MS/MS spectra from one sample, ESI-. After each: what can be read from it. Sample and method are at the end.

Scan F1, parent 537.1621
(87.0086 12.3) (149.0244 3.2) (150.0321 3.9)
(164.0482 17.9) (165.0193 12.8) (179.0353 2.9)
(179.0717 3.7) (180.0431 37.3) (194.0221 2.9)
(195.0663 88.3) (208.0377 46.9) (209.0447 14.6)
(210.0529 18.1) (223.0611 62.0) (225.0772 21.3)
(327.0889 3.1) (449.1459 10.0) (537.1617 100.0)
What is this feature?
C25H29O13-; most likely C25H30O13 as [M-H]-. No structure assigned. Collision energy 27.5.
Peak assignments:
87.0086 C3H3O3-
164.0482 C9H8O3-•
165.0193 C8H5O4-
179.0717 C10H11O3-
180.0431 C9H8O4-•
195.0663 C10H11O4-
208.0377 C10H8O5-•
210.0529 C10H10O5-•
223.0611 C11H11O5-
225.0772 C11H13O5-
449.1459 C22H25O10- loss of C3H4O3
537.1617 C25H29O13- (precursor)

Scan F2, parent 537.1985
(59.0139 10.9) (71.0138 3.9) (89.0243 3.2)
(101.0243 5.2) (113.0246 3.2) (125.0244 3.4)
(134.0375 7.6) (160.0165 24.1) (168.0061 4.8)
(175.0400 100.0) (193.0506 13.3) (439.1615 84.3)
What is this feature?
C26H33O12-; most likely C26H34O12 as [M-H]-. No structure assigned. Collision energy 27.5.
Peak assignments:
59.0139 C2H3O2-
101.0243 C4H5O3-
175.0400 C10H7O3-
193.0506 C10H9O4-
439.1615 C21H27O10- loss of C5H6O2

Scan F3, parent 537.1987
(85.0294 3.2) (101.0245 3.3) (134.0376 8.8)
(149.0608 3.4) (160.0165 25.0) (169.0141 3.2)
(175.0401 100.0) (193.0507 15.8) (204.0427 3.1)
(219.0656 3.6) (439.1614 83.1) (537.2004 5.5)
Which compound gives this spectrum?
C26H33O12-; most likely C26H34O12 as [M-H]-. No structure assigned. Collision energy 27.5.
Peak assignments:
175.0401 C10H7O3-
193.0507 C10H9O4-
439.1614 C21H27O10- loss of C5H6O2
537.2004 C26H33O12- (precursor)

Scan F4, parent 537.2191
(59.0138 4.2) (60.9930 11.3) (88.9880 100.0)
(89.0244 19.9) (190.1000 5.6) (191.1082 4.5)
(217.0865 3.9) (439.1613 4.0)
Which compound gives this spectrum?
Level 4: C23H37O14-. Collision energy 27.5.
Peak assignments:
59.0138 C2H3O2-
60.9930 CHO3-
88.9880 C2HO4-
89.0244 C3H5O3-
191.1082 C12H15O2-
439.1613 C21H27O10- loss of C2H10O4

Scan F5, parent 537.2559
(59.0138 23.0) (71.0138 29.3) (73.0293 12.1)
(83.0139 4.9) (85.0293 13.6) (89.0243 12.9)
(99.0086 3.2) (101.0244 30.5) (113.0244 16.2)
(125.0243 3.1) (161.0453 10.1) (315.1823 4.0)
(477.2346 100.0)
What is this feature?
The ion is C24H41O13-. Collision energy 27.5.
Peak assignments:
59.0138 C2H3O2-
71.0138 C3H3O2-
73.0293 C3H5O2-
83.0139 C4H3O2-
85.0293 C4H5O2-
89.0243 C3H5O3-
101.0244 C4H5O3-
113.0244 C5H5O3-
161.0453 C6H9O5-
315.1823 C16H27O6-
477.2346 C22H37O11- loss of C2H4O2

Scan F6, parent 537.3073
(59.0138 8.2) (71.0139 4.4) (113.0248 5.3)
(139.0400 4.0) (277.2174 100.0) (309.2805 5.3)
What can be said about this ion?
Best ion formula, uncertain: C29H45O9-. Collision energy 27.5.
Peak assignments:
59.0138 C2H3O2-
71.0139 C3H3O2-
113.0248 C5H5O3-
139.0400 C7H7O3-
277.2174 C18H29O2-
309.2805 C20H37O2-

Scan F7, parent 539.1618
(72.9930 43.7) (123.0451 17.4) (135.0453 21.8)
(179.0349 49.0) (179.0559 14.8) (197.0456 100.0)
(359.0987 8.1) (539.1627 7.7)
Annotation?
Best ion formula, uncertain: C21H31O16-. Collision energy 27.5.
Peak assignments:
72.9930 C2HO3-
123.0451 C7H7O2-
135.0453 C8H7O2-
179.0349 C9H7O4-
179.0559 C6H11O6-
197.0456 C9H9O5-
359.0987 C15H19O10-
539.1627 C21H31O16- (precursor)

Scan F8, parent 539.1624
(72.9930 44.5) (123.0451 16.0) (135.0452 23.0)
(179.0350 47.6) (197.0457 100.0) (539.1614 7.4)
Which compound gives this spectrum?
Best ion formula, uncertain: C21H31O16-. Collision energy 27.5.
Peak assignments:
72.9930 C2HO3-
123.0451 C7H7O2-
135.0452 C8H7O2-
179.0350 C9H7O4-
197.0457 C9H9O5-
539.1614 C21H31O16- (precursor)

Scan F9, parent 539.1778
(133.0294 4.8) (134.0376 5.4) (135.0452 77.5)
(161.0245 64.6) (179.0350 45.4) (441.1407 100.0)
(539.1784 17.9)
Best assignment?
C25H31O13-; most likely C25H32O13 as [M-H]-. No structure assigned. Collision energy 27.5.
Peak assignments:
133.0294 C8H5O2-
135.0452 C8H7O2-
161.0245 C9H5O3-
179.0350 C9H7O4-
441.1407 C20H25O11- loss of C5H6O2
539.1784 C25H31O13- (precursor)

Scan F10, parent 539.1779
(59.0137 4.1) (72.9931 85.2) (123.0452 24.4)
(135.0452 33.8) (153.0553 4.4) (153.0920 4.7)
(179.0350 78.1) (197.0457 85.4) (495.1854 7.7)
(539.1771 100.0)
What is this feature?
C25H31O13-; most likely C25H32O13 as [M-H]-. No structure assigned. Collision energy 27.5.
Peak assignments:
59.0137 C2H3O2-
72.9931 C2HO3-
123.0452 C7H7O2-
135.0452 C8H7O2-
153.0553 C8H9O3-
153.0920 C9H13O2-
179.0350 C9H7O4-
197.0457 C9H9O5-
539.1771 C25H31O13- (precursor)

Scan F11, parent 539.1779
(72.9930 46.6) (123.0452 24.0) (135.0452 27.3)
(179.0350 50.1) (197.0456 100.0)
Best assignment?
C25H31O13-; most likely C25H32O13 as [M-H]-. No structure assigned. Collision energy 27.5.
Peak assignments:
72.9930 C2HO3-
123.0452 C7H7O2-
135.0452 C8H7O2-
179.0350 C9H7O4-
197.0456 C9H9O5-

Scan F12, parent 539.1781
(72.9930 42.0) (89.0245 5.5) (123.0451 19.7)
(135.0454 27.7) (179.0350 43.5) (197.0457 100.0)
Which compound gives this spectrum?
C25H31O13-; most likely C25H32O13 as [M-H]-. No structure assigned. Collision energy 27.5.
Peak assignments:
72.9930 C2HO3-
89.0245 C3H5O3-
123.0451 C7H7O2-
135.0454 C8H7O2-
179.0350 C9H7O4-
197.0457 C9H9O5-

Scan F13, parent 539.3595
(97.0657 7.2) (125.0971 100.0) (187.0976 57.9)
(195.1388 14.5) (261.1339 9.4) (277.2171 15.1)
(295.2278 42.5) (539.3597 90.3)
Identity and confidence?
The ion is C30H51O8-. Class: Fatty Acyls. Collision energy 27.5.
Peak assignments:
97.0657 C6H9O-
125.0971 C8H13O-
187.0976 C9H15O4-
195.1388 C12H19O2-
261.1339 C12H21O6-
277.2171 C18H29O2-
295.2278 C18H31O3-
539.3597 C30H51O8- (precursor)

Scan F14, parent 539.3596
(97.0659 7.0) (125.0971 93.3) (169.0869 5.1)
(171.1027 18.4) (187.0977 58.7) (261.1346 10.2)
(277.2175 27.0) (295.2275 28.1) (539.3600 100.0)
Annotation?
The ion is C30H51O8-. Class: Fatty Acyls. Collision energy 27.5.
Peak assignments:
97.0659 C6H9O-
125.0971 C8H13O-
169.0869 C9H13O3-
171.1027 C9H15O3-
187.0977 C9H15O4-
261.1346 C12H21O6-
277.2175 C18H29O2-
295.2275 C18H31O3-
539.3600 C30H51O8- (precursor)

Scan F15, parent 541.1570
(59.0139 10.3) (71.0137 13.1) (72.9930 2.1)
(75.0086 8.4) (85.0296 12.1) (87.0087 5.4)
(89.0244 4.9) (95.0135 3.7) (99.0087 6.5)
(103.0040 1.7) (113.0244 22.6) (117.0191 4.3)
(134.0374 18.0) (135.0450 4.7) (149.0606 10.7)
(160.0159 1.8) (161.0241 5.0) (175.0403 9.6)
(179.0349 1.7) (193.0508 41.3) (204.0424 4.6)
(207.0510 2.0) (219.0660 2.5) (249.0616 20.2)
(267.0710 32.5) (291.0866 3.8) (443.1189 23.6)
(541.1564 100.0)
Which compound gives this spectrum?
C24H29O14-; most likely C24H30O14 as [M-H]-. No structure assigned. Collision energy 27.5.
Peak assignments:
59.0139 C2H3O2-
71.0137 C3H3O2-
72.9930 C2HO3-
75.0086 C2H3O3-
85.0296 C4H5O2-
87.0087 C3H3O3-
89.0244 C3H5O3-
95.0135 C5H3O2-
99.0087 C4H3O3-
103.0040 C3H3O4-
113.0244 C5H5O3-
117.0191 C4H5O4-
134.0374 C8H6O2-•
135.0450 C8H7O2-
149.0606 C9H9O2-
161.0241 C9H5O3-
175.0403 C10H7O3-
179.0349 C9H7O4-
193.0508 C10H9O4-
204.0424 C11H8O4-•
207.0510 C7H11O7-
219.0660 C12H11O4-
249.0616 C9H13O8-
291.0866 C15H15O6-
443.1189 C19H23O12- loss of C5H6O2
541.1564 C24H29O14- (precursor)

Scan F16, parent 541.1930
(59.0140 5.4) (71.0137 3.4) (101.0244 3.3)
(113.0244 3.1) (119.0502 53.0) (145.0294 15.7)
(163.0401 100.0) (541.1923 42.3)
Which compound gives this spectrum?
The ion is C25H33O13-. Collision energy 27.5.
Peak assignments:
59.0140 C2H3O2-
119.0502 C8H7O-
145.0294 C9H5O2-
163.0401 C9H7O3-
541.1923 C25H33O13- (precursor)

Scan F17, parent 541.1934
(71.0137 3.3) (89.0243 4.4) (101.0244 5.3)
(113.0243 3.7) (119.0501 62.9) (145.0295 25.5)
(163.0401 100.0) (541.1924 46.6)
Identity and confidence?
C25H33O13-; most likely C25H34O13 as [M-H]-. No structure assigned. Collision energy 27.5.
Peak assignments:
89.0243 C3H5O3-
101.0244 C4H5O3-
119.0501 C8H7O-
145.0295 C9H5O2-
163.0401 C9H7O3-
541.1924 C25H33O13- (precursor)

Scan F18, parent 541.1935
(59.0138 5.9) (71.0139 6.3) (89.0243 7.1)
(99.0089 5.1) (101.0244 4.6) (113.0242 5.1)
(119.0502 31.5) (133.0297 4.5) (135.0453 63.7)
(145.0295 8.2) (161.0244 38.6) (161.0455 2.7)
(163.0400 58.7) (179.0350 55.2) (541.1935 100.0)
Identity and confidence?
The ion is C25H33O13-. Collision energy 27.5.
Peak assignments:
59.0138 C2H3O2-
71.0139 C3H3O2-
89.0243 C3H5O3-
99.0089 C4H3O3-
101.0244 C4H5O3-
113.0242 C5H5O3-
119.0502 C8H7O-
133.0297 C8H5O2-
135.0453 C8H7O2-
145.0295 C9H5O2-
161.0244 C9H5O3-
161.0455 C6H9O5-
163.0400 C9H7O3-
179.0350 C9H7O4-
541.1935 C25H33O13- (precursor)

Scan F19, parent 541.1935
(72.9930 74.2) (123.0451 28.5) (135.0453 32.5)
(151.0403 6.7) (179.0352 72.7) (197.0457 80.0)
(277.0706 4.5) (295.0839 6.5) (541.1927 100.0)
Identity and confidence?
C25H33O13-; most likely C25H34O13 as [M-H]-. No structure assigned. Collision energy 27.5.
Peak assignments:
72.9930 C2HO3-
123.0451 C7H7O2-
135.0453 C8H7O2-
151.0403 C8H7O3-
179.0352 C9H7O4-
197.0457 C9H9O5-
541.1927 C25H33O13- (precursor)

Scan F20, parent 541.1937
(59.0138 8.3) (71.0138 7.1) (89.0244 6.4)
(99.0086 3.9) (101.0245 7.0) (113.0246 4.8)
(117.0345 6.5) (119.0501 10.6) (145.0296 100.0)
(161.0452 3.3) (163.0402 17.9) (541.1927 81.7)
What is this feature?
C25H33O13-; most likely C25H34O13 as [M-H]-. No structure assigned. Collision energy 27.5.
Peak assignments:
59.0138 C2H3O2-
71.0138 C3H3O2-
89.0244 C3H5O3-
101.0245 C4H5O3-
113.0246 C5H5O3-
117.0345 C8H5O-
119.0501 C8H7O-
145.0296 C9H5O2-
163.0402 C9H7O3-
541.1927 C25H33O13- (precursor)

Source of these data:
Organism listed for the study: Coptis chinensis
MS platform: Q Exactive
Dataset: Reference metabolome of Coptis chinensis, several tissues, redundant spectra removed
